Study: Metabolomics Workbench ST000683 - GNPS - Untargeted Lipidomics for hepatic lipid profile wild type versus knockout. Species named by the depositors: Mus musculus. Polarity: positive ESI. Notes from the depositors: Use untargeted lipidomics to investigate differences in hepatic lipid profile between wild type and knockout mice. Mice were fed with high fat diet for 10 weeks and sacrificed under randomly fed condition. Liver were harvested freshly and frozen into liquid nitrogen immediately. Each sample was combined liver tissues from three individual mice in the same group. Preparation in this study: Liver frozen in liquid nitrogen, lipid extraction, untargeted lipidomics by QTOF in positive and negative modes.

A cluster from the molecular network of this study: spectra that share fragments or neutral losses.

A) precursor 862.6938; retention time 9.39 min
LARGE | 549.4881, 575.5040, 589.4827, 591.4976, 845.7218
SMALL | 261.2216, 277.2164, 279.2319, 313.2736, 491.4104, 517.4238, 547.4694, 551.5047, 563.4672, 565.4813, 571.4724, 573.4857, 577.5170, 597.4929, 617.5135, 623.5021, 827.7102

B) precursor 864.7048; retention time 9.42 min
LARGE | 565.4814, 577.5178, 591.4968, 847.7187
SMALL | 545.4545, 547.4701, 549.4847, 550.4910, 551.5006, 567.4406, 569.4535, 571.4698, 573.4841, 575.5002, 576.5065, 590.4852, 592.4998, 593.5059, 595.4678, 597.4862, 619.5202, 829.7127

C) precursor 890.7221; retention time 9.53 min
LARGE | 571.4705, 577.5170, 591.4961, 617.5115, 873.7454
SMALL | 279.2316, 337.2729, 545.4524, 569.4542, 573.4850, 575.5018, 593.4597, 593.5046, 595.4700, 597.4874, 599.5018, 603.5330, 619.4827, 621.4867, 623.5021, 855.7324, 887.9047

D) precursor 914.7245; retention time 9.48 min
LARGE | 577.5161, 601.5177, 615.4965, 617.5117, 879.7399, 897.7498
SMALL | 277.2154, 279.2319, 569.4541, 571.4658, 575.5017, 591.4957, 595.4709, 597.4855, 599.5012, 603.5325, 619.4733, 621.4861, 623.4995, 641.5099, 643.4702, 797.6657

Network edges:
C = A +C2H4 (28.0283)
C = B +C2H2 (26.0173)
D = C +C2 (24.0024)

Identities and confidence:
C: Ion formula probably C57H96NO6+.
A: Ion formula probably C55H92NO6+.
B: Ion formula probably C55H94NO6+.
D: triacylglycerol; TG 56:11; C59H92O6; [M+NH4]+.
